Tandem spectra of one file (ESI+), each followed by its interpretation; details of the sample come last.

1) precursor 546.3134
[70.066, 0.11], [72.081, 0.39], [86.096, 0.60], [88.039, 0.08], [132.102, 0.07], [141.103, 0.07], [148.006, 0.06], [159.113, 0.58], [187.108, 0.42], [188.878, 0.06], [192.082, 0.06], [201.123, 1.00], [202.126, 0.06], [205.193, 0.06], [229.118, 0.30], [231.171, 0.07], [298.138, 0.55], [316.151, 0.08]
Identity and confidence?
Likely formula C24H43N5O9 ([M+H]+, ion C24H44N5O9+). RT = 3.1 min.
Assigned peaks: 70.066: C4H8N+; 72.081: C4H10N+; 86.096: C5H12N+; 88.039: C3H6NO2+; 132.102: C6H14NO2+; 141.103: C7H13N2O+; 159.113: C7H15N2O2+; 187.108: C8H15N2O3+; 201.123: C9H17N2O3+; 229.118: C10H17N2O4+; 231.171: C11H23N2O3+; 298.138: C13H20N3O5+; 316.151: C13H22N3O6+

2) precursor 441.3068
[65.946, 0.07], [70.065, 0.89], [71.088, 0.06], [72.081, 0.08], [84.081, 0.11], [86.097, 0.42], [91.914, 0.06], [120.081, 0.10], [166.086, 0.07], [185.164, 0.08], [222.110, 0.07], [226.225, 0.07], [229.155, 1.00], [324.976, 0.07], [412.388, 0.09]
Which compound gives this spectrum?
Likely formula C22H40N4O5 ([M+H]+, ion C22H41N4O5+). RT = 3.1 min.
Chance of each structure for C22H40N4O5 [M+H]+: CCC(C)C(N)C(=O)NC(C(=O)N1CCCC1C(=O)NC(C(=O)O)C(C)CC)C(C)C (in silico), p=13%; none of these, p=87%
Assigned peaks: 70.065: C4H8N+; 72.081: C4H10N+; 84.081: C5H10N+; 86.097: C5H12N+; 120.081: C8H10N+; 166.086: C9H12NO2+; 185.164: C10H21N2O+; 229.155: C11H21N2O3+

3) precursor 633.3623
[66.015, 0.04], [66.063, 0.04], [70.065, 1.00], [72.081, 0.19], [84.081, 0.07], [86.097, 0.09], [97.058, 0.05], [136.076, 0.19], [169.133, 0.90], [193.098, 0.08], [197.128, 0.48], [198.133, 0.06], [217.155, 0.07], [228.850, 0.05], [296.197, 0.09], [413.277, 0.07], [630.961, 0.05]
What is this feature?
Likely formula C31H48N6O8 ([M+H]+, ion C31H49N6O8+). Class: Polypeptides. RT = 3.1 min.
Chance of each structure for C31H48N6O8 [M+H]+: CC(C)C(NC(=O)C(NC(=O)C(NC(=O)C1CCCN1C(=O)C(Cc1ccc(O)cc1)NC(=O)CN)C(C)C)C(C)C)C(=O)O (in silico), p=22%; none of these, p=78%
Assigned peaks: 70.065: C4H8N+; 72.081: C4H10N+; 84.081: C5H10N+; 86.097: C5H12N+; 136.076: C8H10NO+; 169.133: C9H17N2O+; 193.098: C10H13N2O2+; 197.128: C10H17N2O2+; 217.155: C10H21N2O3+; 296.197: C15H26N3O3+

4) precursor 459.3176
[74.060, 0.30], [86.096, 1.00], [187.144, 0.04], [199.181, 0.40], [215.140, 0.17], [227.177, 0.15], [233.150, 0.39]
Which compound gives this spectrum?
Likely formula C22H42N4O6 ([M+H]+, ion C22H43N4O6+). RT = 3.3 min.
Assigned peaks: 74.060: C3H8NO+; 86.096: C5H12N+; 187.144: C9H19N2O2+; 199.181: C11H23N2O+; 233.150: C10H21N2O4+

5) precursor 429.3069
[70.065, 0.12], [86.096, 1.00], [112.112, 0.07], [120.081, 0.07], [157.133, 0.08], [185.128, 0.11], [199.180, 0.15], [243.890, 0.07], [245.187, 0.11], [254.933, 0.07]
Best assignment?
Likely formula C21H40N4O5 ([M+H]+, ion C21H41N4O5+). RT = 3.3 min.
Assigned peaks: 70.065: C4H8N+; 86.096: C5H12N+; 112.112: C7H14N+; 120.081: C8H10N+; 157.133: C8H17N2O+; 185.128: C9H17N2O2+; 199.180: C11H23N2O+; 245.187: C12H25N2O3+

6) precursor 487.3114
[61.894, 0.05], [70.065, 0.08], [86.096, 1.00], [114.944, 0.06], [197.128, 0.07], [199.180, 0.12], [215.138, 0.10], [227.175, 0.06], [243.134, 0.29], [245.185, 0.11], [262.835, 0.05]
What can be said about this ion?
Composition C23H43N4O7+; not identified further. RT = 3.3 min.
Assigned peaks: 70.065: C4H8N+; 86.096: C5H12N+; 197.128: C10H17N2O2+; 199.180: C11H23N2O+; 215.138: C10H19N2O3+; 227.175: C12H23N2O2+; 243.134: C11H19N2O4+; 245.185: C12H25N2O3+

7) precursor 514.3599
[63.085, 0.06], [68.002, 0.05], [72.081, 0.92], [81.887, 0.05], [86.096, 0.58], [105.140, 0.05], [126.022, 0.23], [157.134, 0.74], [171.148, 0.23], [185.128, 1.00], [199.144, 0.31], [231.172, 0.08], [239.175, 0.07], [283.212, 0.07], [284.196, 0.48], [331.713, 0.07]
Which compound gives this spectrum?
Likely formula C25H47N5O6 ([M+H]+, ion C25H48N5O6+). RT = 3.4 min.
Assigned peaks: 72.081: C4H10N+; 86.096: C5H12N+; 157.134: C8H17N2O+; 171.148: C9H19N2O+; 185.128: C9H17N2O2+; 199.144: C10H19N2O2+; 239.175: C13H23N2O2+; 283.212: C14H27N4O2+; 284.196: C14H26N3O3+

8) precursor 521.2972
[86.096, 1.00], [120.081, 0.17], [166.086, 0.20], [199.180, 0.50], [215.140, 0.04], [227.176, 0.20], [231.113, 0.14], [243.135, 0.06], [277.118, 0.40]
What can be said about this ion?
Composition C26H41N4O7+; not identified further. RT = 3.4 min.
Assigned peaks: 86.096: C5H12N+; 120.081: C8H10N+; 166.086: C9H12NO2+; 199.180: C11H23N2O+; 215.140: C10H19N2O3+; 227.176: C12H23N2O2+; 231.113: C13H15N2O2+; 243.135: C11H19N2O4+; 277.118: C14H17N2O4+

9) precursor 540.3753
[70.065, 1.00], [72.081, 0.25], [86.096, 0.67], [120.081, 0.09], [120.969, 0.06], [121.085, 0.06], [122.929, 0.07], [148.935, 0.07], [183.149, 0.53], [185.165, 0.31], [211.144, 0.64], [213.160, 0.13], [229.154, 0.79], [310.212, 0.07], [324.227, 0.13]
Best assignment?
Likely formula C27H49N5O6 ([M+H]+, ion C27H50N5O6+). RT = 3.4 min.
Assigned peaks: 70.065: C4H8N+; 72.081: C4H10N+; 86.096: C5H12N+; 120.081: C8H10N+; 121.085: C5H13O3+; 183.149: C10H19N2O+; 185.165: C10H21N2O+; 211.144: C11H19N2O2+; 213.160: C11H21N2O2+; 229.154: C11H21N2O3+; 310.212: C16H28N3O3+; 324.227: C17H30N3O3+

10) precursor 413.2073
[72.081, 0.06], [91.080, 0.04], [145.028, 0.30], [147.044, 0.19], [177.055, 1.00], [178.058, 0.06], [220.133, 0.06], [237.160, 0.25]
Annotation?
Likely formula C23H28N2O5 ([M+H]+, ion C23H29N2O5+). RT = 3.5 min.
Chance of each structure for C23H28N2O5 [M+H]+: COc1cc(C=CC(=O)NCCCCNC(=O)CCc2ccc(O)cc2)ccc1O (in silico), p=16%; COc1cc(C=CC(=O)N(CCCCN)C(=O)CCc2ccc(O)cc2)ccc1O (in silico), p=4%; none of these, p=80%
Assigned peaks: 72.081: C4H10N+; 145.028: C9H5O2+; 147.044: C9H7O2+; 177.055: C10H9O3+; 220.133: C13H18NO2+; 237.160: C13H21N2O2+

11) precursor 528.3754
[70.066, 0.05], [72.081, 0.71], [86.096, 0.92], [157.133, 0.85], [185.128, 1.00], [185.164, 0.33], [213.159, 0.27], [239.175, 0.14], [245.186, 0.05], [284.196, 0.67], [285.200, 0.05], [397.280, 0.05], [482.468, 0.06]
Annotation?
Likely formula C26H49N5O6 ([M+H]+, ion C26H50N5O6+). RT = 3.6 min.
Assigned peaks: 70.066: C4H8N+; 72.081: C4H10N+; 86.096: C5H12N+; 157.133: C8H17N2O+; 185.128: C9H17N2O2+; 185.164: C10H21N2O+; 213.159: C11H21N2O2+; 239.175: C13H23N2O2+; 245.186: C12H25N2O3+; 284.196: C14H26N3O3+; 397.280: C20H37N4O4+

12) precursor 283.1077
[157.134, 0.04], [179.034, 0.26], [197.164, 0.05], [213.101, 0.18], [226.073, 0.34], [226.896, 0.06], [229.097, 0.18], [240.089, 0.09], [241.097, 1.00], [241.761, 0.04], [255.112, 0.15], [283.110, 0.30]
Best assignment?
Ion formula probably C16H15N2O3+. Another ion of the same compound would help confirm this. RT = 3.6 min.
Assigned peaks: 213.101: C13H13N2O+ (loss of C3H2O2); 226.073: C13H10N2O2+•; 229.097: C13H13N2O2+ (loss of C3H2O); 241.097: C14H13N2O2+ (loss of C2H2O); 255.112: C15H15N2O2+ (loss of CO); 283.110: precursor

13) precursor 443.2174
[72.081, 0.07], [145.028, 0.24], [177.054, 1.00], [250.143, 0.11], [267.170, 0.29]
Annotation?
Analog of Diferuloyl putrescine (COc1cc(C=CC(=O)NCCCCNC(=O)C=Cc2ccc(O)c(OC)c2)ccc1O); mass difference +2.0157, +H2. Likely C24H30N2O6, observed as [M+H]+. Probably two more hydrogens (a reduced form); the site is not known. Treat the relationship as a lead only. RT = 3.6 min.
Assigned peaks: 145.028: C9H5O2+; 177.054: C10H9O3+; 250.143: C14H20NO3+; 267.170: C14H23N2O3+

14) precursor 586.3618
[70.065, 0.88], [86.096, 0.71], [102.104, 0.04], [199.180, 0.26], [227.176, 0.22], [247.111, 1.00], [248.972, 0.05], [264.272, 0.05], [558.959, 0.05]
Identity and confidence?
Likely formula C28H51N5O6S ([M+H]+, ion C28H52N5O6S+). Class: Polypeptides. RT = 3.6 min.
Assigned peaks: 70.065: C4H8N+; 86.096: C5H12N+; 199.180: C11H23N2O+; 227.176: C12H23N2O2+

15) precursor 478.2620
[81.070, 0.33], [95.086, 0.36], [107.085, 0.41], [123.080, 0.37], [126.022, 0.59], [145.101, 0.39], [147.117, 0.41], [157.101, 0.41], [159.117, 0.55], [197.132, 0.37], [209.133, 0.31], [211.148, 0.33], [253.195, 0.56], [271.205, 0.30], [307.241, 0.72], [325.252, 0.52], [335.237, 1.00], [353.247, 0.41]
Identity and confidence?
Composition C26H40NO5S+; not identified further. RT = 3.7 min.
Assigned peaks: 81.070: C6H9+; 95.086: C7H11+; 107.085: C8H11+; 123.080: C8H11O+; 126.022: C2H8NO3S+; 145.101: C11H13+; 147.117: C11H15+; 157.101: C12H13+; 159.117: C12H15+; 197.132: C15H17+; 209.133: C16H17+; 211.148: C16H19+; 253.195: C19H25+; 271.205: C19H27O+; 307.241: C23H31+; 325.252: C23H33O+; 335.237: C24H31O+; 353.247: C24H33O2+

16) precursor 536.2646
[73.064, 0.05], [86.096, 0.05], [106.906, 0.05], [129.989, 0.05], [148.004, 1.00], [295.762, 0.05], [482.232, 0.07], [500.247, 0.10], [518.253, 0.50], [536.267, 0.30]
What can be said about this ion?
Likely formula C26H43NO7S ([M+Na]+, ion C26H43NNaO7S+). RT = 3.8 min.
Chance of each structure for C26H43NO7S [M+Na]+: 7-oxo-taurodeoxycholate, CC(CCC(=O)NCCS(=O)(=O)O)C1CCC2C3C(=O)CC4CC(O)CCC4(C)C3CC(O)C12C, p=10%; none of these, p=90%
Assigned peaks: 73.064: C4H9O+; 86.096: C5H12N+; 148.004: C2H7NNaO3S+; 518.253: C26H41NNaO6S+ (loss of H2O); 536.267: precursor

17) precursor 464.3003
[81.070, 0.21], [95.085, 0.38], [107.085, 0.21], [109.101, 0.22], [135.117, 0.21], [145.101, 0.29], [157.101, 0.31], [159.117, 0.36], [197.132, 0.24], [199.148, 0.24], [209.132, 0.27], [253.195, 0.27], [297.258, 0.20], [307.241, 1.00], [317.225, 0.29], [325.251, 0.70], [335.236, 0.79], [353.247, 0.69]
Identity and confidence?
Composition C26H42NO6+; not identified further. RT = 4.1 min.
Assigned peaks: 81.070: C6H9+; 95.085: C7H11+; 107.085: C8H11+; 109.101: C8H13+; 135.117: C10H15+; 145.101: C11H13+; 157.101: C12H13+; 159.117: C12H15+; 197.132: C15H17+; 199.148: C15H19+; 209.132: C16H17+; 253.195: C19H25+; 297.258: C22H33+; 307.241: C23H31+; 317.225: C24H29+; 325.251: C23H33O+; 335.236: C24H31O+; 353.247: C24H33O2+

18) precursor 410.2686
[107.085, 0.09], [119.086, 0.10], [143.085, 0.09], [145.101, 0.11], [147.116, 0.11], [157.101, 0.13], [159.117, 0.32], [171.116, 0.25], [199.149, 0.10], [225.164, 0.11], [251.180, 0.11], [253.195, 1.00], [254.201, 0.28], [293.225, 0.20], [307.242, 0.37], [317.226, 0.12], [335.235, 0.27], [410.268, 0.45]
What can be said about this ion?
Composition C26H36NO3+; not identified further. Class: Steroids and steroid derivatives. RT = 4.2 min.
Assigned peaks: 107.085: C8H11+; 119.086: C9H11+; 143.085: C11H11+; 145.101: C11H13+; 147.116: C11H15+; 157.101: C12H13+; 159.117: C12H15+; 171.116: C13H15+; 199.149: C15H19+; 225.164: C17H21+; 251.180: C19H23+; 253.195: C19H25+; 307.242: C23H31+; 317.226: C24H29+ (loss of C2H7NO3); 335.235: C24H31O+ (loss of C2H5NO2); 410.268: precursor

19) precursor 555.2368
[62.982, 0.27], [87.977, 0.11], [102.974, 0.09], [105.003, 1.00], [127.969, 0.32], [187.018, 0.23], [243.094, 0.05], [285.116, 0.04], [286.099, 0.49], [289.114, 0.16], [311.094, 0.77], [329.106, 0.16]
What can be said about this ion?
No confident match or formula. RT = 4.2 min

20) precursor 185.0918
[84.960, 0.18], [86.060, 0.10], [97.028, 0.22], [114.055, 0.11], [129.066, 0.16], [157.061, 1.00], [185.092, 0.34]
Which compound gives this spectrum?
Likely formula C8H12N2O3 ([M+H]+, ion C8H13N2O3+). RT = 4.4 min.
Chance of each structure for C8H12N2O3 [M+H]+: barbital, CCC1(CC)C(=O)NC(=O)NC1=O, p=39%; 1,5-diethyl-1,3-diazinane-2,4,6-trione, CCC1C(=O)NC(=O)N(CC)C1=O, p=4%; 6-ethoxy-5,5-dimethylpyrimidine-2,4-dione, CCOC1=NC(=O)NC(=O)C1(C)C, p=3%; none of these, p=54%
Assigned peaks: 86.060: C4H8NO+ (loss of C4H5NO2); 97.028: C5H5O2+ (loss of C3H8N2O); 114.055: C5H8NO2+ (loss of C3H5NO); 129.066: C5H9N2O2+ (loss of C3H4O); 157.061: C6H9N2O3+ (loss of C2H4); 185.092: precursor

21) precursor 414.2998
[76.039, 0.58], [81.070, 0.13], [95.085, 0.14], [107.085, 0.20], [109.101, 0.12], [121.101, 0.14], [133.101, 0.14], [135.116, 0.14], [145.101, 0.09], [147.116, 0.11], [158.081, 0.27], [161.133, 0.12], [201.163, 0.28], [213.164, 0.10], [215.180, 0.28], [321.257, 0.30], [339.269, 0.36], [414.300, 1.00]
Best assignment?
Composition C26H40NO3+; not identified further. Class: Steroids and steroid derivatives. RT = 4.7 min.
Assigned peaks: 76.039: C2H6NO2+; 81.070: C6H9+; 95.085: C7H11+; 107.085: C8H11+; 109.101: C8H13+; 121.101: C9H13+; 133.101: C10H13+; 135.116: C10H15+; 145.101: C11H13+; 147.116: C11H15+; 158.081: C7H12NO3+; 161.133: C12H17+; 201.163: C15H21+; 213.164: C16H21+; 215.180: C16H23+; 321.257: C24H33+ (loss of C2H7NO3); 339.269: C24H35O+ (loss of C2H5NO2); 414.300: precursor

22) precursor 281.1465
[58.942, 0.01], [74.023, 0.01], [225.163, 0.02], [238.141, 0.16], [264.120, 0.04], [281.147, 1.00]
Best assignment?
Composition C12H22N2NaO4+; not identified further. RT = 4.9 min.
Assigned peaks: 74.023: C2H4NO2+; 238.141: C11H21NNaO3+ (loss of HNCO); 264.120: C12H19NNaO4+ (loss of NH3); 281.147: precursor

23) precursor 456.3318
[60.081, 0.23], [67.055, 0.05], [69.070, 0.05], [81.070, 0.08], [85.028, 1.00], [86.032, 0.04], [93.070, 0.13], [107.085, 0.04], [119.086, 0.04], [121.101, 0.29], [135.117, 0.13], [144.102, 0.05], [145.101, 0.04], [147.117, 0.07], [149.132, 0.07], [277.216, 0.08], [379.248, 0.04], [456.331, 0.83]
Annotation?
Lipid: CAR 18:2;O2 (C25H45NO6, [M+H]+). Only the carbons, unsaturation and extra oxygens of the chain are known. RT = 5.3 min.
Assigned peaks: 60.081: C3H10N+; 67.055: C5H7+; 69.070: C5H9+; 81.070: C6H9+; 85.028: C4H5O2+; 93.070: C7H9+; 107.085: C8H11+; 119.086: C9H11+; 121.101: C9H13+; 135.117: C10H15+; 144.102: C7H14NO2+; 145.101: C11H13+; 147.117: C11H15+; 149.132: C11H17+; 277.216: C18H29O2+; 379.248: C22H35O5+ (loss of C3H11NO); 456.331: precursor

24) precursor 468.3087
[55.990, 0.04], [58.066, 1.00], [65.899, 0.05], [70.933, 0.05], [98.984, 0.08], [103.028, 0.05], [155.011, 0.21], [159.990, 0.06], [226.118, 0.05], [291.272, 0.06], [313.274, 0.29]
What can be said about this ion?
Composition C22H47NO7P+; not identified further. RT = 6.3 min.
Assigned peaks: 58.066: C3H8N+; 98.984: H4O4P+; 155.011: C3H8O5P+; 313.274: C19H37O3+

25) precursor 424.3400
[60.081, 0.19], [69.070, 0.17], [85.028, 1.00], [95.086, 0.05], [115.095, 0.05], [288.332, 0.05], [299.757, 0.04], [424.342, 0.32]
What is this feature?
Composition C25H46NO4+; not identified further. RT = 6.6 min.
Assigned peaks: 60.081: C3H10N+; 69.070: C5H9+; 85.028: C4H5O2+; 95.086: C7H11+; 424.342: precursor

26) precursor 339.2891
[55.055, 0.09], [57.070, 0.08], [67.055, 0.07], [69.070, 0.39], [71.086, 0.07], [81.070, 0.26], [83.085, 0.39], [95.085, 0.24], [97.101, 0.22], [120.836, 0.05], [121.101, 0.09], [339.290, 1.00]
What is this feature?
Composition C21H39O3+; not identified further. RT = 6.7 min.
Assigned peaks: 55.055: C4H7+; 57.070: C4H9+; 67.055: C5H7+; 69.070: C5H9+; 71.086: C5H11+; 81.070: C6H9+; 83.085: C6H11+; 95.085: C7H11+; 97.101: C7H13+; 121.101: C9H13+; 339.290: precursor

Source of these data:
Sample origin: Rattus norvegicus
Instrument: Q Exactive
Study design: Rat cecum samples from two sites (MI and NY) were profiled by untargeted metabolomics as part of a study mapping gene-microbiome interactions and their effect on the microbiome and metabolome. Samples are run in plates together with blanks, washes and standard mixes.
Run details: setting: site NY; material: cecum; method: C18 reverse phase, positive mode, Q Exactive; extract: 50% MeOH
Data set: CMI - SEED - Cecum Metabolomics
Accession: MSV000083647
